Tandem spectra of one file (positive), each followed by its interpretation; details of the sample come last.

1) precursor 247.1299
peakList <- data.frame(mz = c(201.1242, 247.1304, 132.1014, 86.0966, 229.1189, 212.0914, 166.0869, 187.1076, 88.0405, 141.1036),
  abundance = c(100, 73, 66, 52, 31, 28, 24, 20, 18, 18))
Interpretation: Tentative: aspartylleucine (C10H18N2O5, [M+H]+), O=C(NC(CC(C)C)C(=O)O)C(N)CC(=O)O, or a close isomer. RT = 0.8 min.
Peak assignments: 247.1304: precursor; 229.1189: C10H17N2O4+ (loss of H2O); 212.0914: C10H14NO4+ (loss of H2O + NH3); 201.1242: C9H17N2O3+ (loss of CH2O2); 187.1076: C8H15N2O3+ (loss of C2H4O2); 166.0869: C9H12NO2+ (loss of CH7NO3); 132.1014: C6H14NO2+; 86.0966: C5H12N+

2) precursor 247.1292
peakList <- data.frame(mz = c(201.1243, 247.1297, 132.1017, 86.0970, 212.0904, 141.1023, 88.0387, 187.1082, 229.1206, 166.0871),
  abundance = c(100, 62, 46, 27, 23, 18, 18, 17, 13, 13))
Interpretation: Tentative: aspartylleucine (C10H18N2O5, [M+H]+), CC(C)CC(NC(=O)C(N)CC(=O)O)C(=O)O, or a close isomer. RT = 0.8 min.
Peak assignments: 247.1297: precursor; 201.1243: C9H17N2O3+ (loss of CH2O2); 187.1082: C8H15N2O3+ (loss of C2H4O2); 166.0871: C9H12NO2+ (loss of CH7NO3); 141.1023: C7H13N2O+; 132.1017: C6H14NO2+; 88.0387: C3H6NO2+; 86.0970: C5H12N+

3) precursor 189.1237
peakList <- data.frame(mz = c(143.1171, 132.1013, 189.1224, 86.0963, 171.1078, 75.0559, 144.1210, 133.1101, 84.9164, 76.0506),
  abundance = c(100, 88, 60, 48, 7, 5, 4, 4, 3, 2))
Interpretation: C8H17N2O3+; most likely C8H16N2O3 as [M+H]+. No structure assigned. RT = 0.8 min.
Peak assignments: 189.1224: precursor; 143.1171: C7H15N2O+ (loss of CH2O2); 132.1013: C6H14NO2+ (loss of C2H3NO); 86.0963: C5H12N+; 75.0559: C2H7N2O+
Candidates for C8H16N2O3 [M+H]+, with the chance of each: Gly-Ile, CCC(C)C(NC(=O)CN)C(=O)O, p=15%; Gly-Leu, CC(C)CC(NC(=O)CN)C(=O)O, p=12%; not listed, p=73%

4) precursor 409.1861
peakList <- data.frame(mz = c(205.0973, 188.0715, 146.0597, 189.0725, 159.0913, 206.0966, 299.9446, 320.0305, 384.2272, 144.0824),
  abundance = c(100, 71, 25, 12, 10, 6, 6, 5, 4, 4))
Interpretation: Composition C22H25N4O4+; not identified further. RT = 1.4 min.
Peak assignments: 206.0966: C15H12N+; 205.0973: C11H13N2O2+; 188.0715: C11H10NO2+; 159.0913: C10H11N2+; 146.0597: C9H8NO+

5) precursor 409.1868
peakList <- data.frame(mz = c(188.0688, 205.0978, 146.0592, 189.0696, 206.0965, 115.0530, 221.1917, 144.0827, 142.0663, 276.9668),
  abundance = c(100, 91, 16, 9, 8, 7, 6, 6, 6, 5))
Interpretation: Composition C22H25N4O4+; not identified further. RT = 1.4 min.
Peak assignments: 206.0965: C15H12N+; 205.0978: C11H13N2O2+; 188.0688: C9H8N4O+•; 146.0592: C9H8NO+

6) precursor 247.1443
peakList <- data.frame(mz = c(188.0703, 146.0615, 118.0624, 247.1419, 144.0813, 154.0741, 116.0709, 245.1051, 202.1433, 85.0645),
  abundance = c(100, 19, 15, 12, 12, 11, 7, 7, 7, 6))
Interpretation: Composition C14H19N2O2+; not identified further. RT = 1.8 min.
Peak assignments: 247.1419: precursor; 188.0703: C11H10NO2+ (loss of C3H9N); 154.0741: C7H10N2O2+•; 144.0813: C10H10N+; 116.0709: C5H10NO2+; 85.0645: C5H9O+

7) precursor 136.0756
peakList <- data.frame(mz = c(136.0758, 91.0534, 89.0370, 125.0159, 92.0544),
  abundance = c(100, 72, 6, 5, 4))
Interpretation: Composition C8H10NO+; not identified further. RT = 1.9 min.
Peak assignments: 136.0758: precursor; 91.0534: C7H7+ (loss of CH3NO)

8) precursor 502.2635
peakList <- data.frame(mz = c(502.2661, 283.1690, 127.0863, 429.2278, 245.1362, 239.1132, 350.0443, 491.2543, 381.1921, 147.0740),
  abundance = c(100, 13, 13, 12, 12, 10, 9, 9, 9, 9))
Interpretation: No annotation. RT = 2.0 min

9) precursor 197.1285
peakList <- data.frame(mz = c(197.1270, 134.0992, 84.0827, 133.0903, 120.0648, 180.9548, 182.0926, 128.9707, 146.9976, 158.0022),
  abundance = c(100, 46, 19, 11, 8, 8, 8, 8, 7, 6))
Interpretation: Not annotated. RT = 2.0 min

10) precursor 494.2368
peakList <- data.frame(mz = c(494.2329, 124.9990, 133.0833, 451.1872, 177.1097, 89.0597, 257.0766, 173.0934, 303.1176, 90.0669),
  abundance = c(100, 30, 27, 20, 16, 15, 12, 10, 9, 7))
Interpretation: No confident match or formula. RT = 2.2 min

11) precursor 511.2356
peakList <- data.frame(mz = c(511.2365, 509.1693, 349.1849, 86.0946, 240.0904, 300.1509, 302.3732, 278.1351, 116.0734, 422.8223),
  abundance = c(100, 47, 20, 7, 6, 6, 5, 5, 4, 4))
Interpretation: Not annotated. RT = 2.2 min

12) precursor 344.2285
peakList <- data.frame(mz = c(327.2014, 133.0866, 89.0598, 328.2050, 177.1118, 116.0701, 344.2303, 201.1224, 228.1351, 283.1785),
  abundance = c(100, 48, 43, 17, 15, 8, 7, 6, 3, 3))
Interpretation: heptaethylene glycol, OCCOCCOCCOCCOCCOCCOCCO; C14H30O8, [M+NH4]+. No standard was run. RT = 2.3 min.
Peak assignments: 344.2303: precursor; 327.2014: C14H31O8+ (loss of NH3); 177.1118: C8H17O4+; 133.0866: C6H13O3+; 89.0598: C4H9O2+
Candidates for C14H30O8 [M+NH4]+, with the chance of each: heptaethylene glycol, OCCOCCOCCOCCOCCOCCOCCO, p=97%; not listed, p=3%

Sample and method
Species: Homo sapiens
MS platform: maXis impact HD
Method: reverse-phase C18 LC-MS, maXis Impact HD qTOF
Material: stool (fecal swab)
Extract: 90% ethanol-water
Title: American Gut Phase 1 - Metabolomics
Tags: human, stool, fecal, metabolome
